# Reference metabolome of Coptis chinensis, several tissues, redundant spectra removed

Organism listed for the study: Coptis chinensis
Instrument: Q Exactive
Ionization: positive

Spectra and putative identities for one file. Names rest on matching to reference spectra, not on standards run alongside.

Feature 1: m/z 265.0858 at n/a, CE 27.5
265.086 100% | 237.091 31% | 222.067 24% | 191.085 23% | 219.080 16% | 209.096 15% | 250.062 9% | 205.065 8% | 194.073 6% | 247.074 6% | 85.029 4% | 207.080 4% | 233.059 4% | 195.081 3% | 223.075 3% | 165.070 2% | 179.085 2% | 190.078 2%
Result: Fragment formulas: 237.091 C16H13O2+, 191.085 C15H11+. The ion is C17H13O3+. (p = 1.00)

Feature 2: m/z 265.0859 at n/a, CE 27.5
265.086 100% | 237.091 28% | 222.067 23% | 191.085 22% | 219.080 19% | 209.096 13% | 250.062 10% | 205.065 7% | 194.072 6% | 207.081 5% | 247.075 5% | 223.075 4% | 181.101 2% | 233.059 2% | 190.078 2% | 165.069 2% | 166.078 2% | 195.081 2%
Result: Fragment formulas: 237.091 C16H13O2+, 191.085 C15H11+. The ion is C17H13O3+. (p = 1.00)

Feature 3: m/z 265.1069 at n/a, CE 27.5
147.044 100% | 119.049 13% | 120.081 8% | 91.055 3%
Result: Peaks explained: 147.044 C9H7O2+, 119.049 C8H7O+. The ion is C14H17O5+. Class: Cinnamic acids and derivatives. (p = 0.99)

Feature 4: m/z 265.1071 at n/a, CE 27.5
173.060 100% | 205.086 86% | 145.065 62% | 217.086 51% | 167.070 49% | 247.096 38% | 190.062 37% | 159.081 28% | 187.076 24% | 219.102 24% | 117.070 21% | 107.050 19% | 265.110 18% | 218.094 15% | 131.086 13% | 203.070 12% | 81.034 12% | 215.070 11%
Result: Main product ions: 205.086 C12H13O3+, 173.060 C11H9O2+. The ion is C14H17O5+. (p = 1.00)

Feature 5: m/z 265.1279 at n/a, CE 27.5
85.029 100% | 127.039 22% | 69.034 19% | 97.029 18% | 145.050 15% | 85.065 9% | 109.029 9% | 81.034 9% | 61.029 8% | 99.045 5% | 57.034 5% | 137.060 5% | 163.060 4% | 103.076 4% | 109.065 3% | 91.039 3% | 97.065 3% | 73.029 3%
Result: Fragment formulas: 145.050 C6H9O4+, 127.039 C6H7O3+, 97.029 C5H5O2+, 85.065 C5H9O+, 85.029 C4H5O2+, 69.034 C4H5O+. C11H21O7+; most likely C11H20O7 as [M+H]+. No structure assigned. (p = 0.92)

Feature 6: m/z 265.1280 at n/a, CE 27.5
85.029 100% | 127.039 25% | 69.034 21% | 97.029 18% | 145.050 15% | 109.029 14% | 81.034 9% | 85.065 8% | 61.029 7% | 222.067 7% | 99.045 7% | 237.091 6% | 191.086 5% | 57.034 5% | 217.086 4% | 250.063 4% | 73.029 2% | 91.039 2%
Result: Fragments: 127.039 C6H7O3+, 97.029 C5H5O2+, 85.029 C4H5O2+, 69.034 C4H5O+. C11H21O7+; most likely C11H20O7 as [M+H]+. No structure assigned. (p = 0.90)

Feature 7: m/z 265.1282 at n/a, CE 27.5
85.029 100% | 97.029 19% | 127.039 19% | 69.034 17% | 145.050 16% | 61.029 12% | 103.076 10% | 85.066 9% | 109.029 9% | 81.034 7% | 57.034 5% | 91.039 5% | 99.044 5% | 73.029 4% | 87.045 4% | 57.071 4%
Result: Assigned ions: 145.050 C6H9O4+, 127.039 C6H7O3+, 97.029 C5H5O2+, 85.029 C4H5O2+, 69.034 C4H5O+, 61.029 C2H5O2+. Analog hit: 4,4-dimethyl-3-[(2S,3R,4S,5S,6R)-3,4,5-trihydroxy-6-(hydroxymethyl)oxan-2-yl]oxyoxolan-2-one | CC1(C)COC(=O)C1OC1OC(CO)C(O)C(O)C1O | [M+H]+ | delta -27.9949 | -CO. Formula C11H20O7, [M+H]+. The formula is firmer than the structure.

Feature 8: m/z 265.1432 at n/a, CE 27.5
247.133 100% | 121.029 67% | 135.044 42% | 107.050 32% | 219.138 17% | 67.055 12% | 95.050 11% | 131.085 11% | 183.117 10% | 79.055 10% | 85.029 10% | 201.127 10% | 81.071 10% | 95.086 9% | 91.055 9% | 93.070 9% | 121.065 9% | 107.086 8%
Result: Main product ions: 247.133 C15H19O3+, 135.044 C8H7O2+, 121.029 C7H5O2+, 107.050 C7H7O+. The ion is C15H21O4+. (p = 0.99)

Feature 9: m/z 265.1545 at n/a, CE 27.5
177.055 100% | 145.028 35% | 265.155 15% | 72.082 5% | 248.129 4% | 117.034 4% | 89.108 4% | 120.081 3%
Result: Fragment formulas: 177.055 C10H9O3+, 145.028 C9H5O2+. Level 2: Feruloylputrescine | C14H20N2O3 | [M+H]+ | N(CCCCN)C(=O)C=Cc1ccc(O)c(OC)c1. Class: Phenylpropanoids and polyketides / Cinnamic acids and derivatives.

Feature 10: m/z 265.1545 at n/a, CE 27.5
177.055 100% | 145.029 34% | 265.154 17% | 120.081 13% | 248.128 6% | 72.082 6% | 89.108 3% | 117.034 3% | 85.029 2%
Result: Assigned ions: 177.055 C10H9O3+, 145.029 C9H5O2+. Putatively Feruloylputrescine (C14H20N2O3, [M+H]+): COc1cc(C=CC(=O)NCCCCN)ccc1O. Class: Phenylpropanoids and polyketides / Cinnamic acids and derivatives.

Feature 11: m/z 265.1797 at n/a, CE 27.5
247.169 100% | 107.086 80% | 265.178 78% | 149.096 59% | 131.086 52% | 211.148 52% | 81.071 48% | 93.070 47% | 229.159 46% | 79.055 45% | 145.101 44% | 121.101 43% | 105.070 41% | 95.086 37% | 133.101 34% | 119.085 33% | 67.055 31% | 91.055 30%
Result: Fragments: 247.169 C16H23O2+, 149.096 C10H13O+, 131.086 C10H11+, 107.086 C8H11+. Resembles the [M+H-2H2O]+ spectrum of FA 18:2;O3 (m/z 293.2111); the precursor differs by -C2H4. Ion formula C16H25O3+. The link is tentative.

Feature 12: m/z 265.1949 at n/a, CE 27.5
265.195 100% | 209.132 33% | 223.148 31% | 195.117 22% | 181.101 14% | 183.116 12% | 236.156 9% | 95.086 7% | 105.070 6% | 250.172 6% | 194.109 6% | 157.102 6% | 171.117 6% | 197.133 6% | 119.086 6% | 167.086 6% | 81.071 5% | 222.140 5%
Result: Main product ions: 223.148 C17H19+, 209.132 C16H17+, 195.117 C15H15+. The ion is C20H25+. (p = 0.99)

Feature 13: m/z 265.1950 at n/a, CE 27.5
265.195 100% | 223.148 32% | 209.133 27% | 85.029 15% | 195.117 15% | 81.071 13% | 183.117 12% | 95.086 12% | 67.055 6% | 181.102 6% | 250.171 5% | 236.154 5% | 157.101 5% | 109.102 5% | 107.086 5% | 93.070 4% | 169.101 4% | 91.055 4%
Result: Fragment formulas: 223.148 C17H19+, 209.133 C16H17+, 195.117 C15H15+, 183.117 C14H15+, 95.086 C7H11+, 81.071 C6H9+. The ion is C20H25+. (p = 0.99)

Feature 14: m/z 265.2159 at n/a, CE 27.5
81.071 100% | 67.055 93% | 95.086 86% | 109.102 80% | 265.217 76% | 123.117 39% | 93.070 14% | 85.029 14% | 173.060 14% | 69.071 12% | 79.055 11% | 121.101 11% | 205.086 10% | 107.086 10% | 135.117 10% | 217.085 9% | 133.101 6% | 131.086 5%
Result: Fragment formulas: 81.071 C6H9+, 67.055 C5H7+. The ion is C17H29O2+. Class: Fatty Acyls. (p = 1.00)

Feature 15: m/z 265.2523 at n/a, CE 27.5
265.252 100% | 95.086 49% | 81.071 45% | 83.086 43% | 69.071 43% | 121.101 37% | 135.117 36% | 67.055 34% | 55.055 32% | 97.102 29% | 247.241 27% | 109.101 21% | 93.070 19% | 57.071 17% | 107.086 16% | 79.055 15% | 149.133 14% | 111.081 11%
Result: Main product ions: 95.086 C7H11+, 81.071 C6H9+. C18H33O+; most likely C18H34O2 as [M+H-H2O]+. No structure assigned. Class: Fatty Acyls. (p = 0.93)

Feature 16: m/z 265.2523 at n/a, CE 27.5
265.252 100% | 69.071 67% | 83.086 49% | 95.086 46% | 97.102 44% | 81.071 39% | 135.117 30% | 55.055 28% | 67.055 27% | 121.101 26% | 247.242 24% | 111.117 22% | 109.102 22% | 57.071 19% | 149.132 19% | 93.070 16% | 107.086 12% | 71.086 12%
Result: Fragments: 135.117 C10H15+, 97.102 C7H13+, 95.086 C7H11+, 83.086 C6H11+, 81.071 C6H9+, 69.071 C5H9+. C18H33O+; most likely C18H34O2 as [M+H-H2O]+. No structure assigned. Class: Fatty Acyls. (p = 0.93)

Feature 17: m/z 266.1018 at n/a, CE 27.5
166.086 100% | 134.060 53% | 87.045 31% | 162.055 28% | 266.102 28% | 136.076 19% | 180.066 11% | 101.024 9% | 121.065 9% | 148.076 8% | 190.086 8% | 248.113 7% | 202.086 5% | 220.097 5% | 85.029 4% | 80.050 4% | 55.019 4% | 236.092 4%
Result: Fragment formulas: 166.086 C9H12NO2+, 162.055 C9H8NO2+, 134.060 C8H8NO+, 87.045 C4H7O2+. C13H16NO5+; most likely C13H15NO5 as [M+H]+. No structure assigned. (p = 0.96)

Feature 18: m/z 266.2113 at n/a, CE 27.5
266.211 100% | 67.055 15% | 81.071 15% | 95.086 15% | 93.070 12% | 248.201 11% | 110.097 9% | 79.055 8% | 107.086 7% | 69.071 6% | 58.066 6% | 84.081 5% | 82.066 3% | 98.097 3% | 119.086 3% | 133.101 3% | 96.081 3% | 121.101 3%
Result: The ion is C16H28NO2+. (p = 1.00)

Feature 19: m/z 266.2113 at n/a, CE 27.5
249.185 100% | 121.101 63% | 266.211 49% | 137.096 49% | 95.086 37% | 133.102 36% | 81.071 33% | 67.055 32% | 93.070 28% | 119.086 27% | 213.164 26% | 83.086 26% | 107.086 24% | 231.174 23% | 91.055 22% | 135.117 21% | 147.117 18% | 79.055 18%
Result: Fragments: 249.185 C16H25O2+, 137.096 C9H13O+, 133.102 C10H13+, 121.101 C9H13+, 95.086 C7H11+, 81.071 C6H9+. The ion is C16H28NO2+. (p = 0.99)

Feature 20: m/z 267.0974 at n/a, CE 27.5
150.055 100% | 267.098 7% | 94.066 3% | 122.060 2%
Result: C12H15N2O5+; most likely C12H14N2O5 as [M+H]+. No structure assigned. (p = 0.76)

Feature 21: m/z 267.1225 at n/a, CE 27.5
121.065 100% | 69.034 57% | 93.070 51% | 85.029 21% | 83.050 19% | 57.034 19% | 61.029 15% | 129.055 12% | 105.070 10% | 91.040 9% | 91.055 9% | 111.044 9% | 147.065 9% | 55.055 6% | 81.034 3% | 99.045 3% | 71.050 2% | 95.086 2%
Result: Assigned ions: 121.065 C8H9O+, 93.070 C7H9+, 85.029 C4H5O2+, 83.050 C5H7O+, 69.034 C4H5O+, 57.034 C3H5O+. The ion is C14H19O5+. (p = 1.00).
Structure candidates for C14H20O6 [M+H-H2O]+, most likely first: Cc1ccc(C2OC(CO)C(O)C(C(O)CO)O2)cc1: 6%; Cc1ccc(C2OCC(O)C(C(O)C(O)CO)O2)cc1: 6%; not listed: 88%

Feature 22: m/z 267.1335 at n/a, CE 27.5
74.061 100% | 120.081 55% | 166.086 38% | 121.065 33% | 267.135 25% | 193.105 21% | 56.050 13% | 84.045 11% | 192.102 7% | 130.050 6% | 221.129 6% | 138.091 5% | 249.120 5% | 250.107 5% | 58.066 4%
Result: Fragment formulas: 120.081 C8H10N+, 74.061 C3H8NO+. [M+H]+ of C13H18N2O4: H-Thr-Phe-OH, CC(O)C(N)C(=O)NC(Cc1ccccc1)C(=O)O, or an isomer much like it. Class: Carboxylic acids and derivatives. (p = 0.90).
Structure candidates for C13H18N2O4 [M+H]+, most likely first: H-Thr-Phe-OH, CC(O)C(N)C(=O)NC(Cc1ccccc1)C(=O)O: 90%; not listed: 10%

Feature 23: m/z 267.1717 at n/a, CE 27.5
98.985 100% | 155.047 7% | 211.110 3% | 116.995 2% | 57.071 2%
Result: Assigned ions: 155.047 C4H12O4P+, 98.985 H4O4P+. Tributyl phosphate, CCCCOP(=O)(OCCCC)OCCCC; C12H27O4P, [M+H]+. No standard was run. Class: Organic phosphoric acids and derivatives. (p = 0.91).
Structure candidates for C12H27O4P [M+H]+, most likely first: Tributyl phosphate, CCCCOP(=O)(OCCCC)OCCCC: 91%; not listed: 9%

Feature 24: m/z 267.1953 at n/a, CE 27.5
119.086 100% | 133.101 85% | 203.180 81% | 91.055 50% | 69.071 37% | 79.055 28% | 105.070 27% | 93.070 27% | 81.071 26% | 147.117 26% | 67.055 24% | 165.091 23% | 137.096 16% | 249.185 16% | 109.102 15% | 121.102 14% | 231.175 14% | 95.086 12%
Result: Fragment formulas: 203.180 C15H23+, 133.101 C10H13+, 119.086 C9H11+. The ion is C16H27O3+. (p = 0.99)

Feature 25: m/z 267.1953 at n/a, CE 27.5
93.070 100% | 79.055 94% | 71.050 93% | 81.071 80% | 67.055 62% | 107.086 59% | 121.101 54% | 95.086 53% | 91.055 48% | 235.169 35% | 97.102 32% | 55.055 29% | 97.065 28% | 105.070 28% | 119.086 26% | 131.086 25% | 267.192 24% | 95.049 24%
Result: Fragments: 93.070 C7H9+, 79.055 C6H7+. The ion is C16H27O3+. (p = 1.00)

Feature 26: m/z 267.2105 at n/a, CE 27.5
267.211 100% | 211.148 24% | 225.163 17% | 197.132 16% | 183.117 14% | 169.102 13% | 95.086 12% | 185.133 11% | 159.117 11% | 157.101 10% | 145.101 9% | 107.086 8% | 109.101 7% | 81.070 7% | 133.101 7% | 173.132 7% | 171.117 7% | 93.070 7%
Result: Fragment formulas: 225.163 C17H21+, 211.148 C16H19+, 197.132 C15H17+. The ion is C20H27+. (p = 1.00)

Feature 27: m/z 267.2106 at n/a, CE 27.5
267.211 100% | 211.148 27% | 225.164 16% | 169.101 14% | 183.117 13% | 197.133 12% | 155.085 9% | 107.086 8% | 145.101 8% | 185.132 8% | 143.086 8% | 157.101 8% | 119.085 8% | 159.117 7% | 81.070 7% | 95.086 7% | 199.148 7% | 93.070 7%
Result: Main product ions: 225.164 C17H21+, 211.148 C16H19+, 169.101 C13H13+. The ion is C20H27+. (p = 1.00)

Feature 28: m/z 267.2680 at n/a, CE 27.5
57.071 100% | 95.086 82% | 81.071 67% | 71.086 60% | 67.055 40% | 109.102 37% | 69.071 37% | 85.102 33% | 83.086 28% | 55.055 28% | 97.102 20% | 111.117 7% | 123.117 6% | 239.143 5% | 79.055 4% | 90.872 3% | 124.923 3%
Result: Main product ions: 95.086 C7H11+, 81.071 C6H9+, 71.086 C5H11+, 57.071 C4H9+. The ion is C18H35O+. Class: Fatty Acyls. (p = 1.00)

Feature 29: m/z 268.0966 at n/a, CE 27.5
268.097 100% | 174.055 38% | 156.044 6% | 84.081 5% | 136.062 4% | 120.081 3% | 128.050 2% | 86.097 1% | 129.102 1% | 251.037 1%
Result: Fragment formulas: 174.055 C10H8NO2+, 156.044 C10H6NO+, 128.050 C9H6N+, 120.081 C8H10N+. Ion formula probably C16H14NO3+. (p = 0.56)
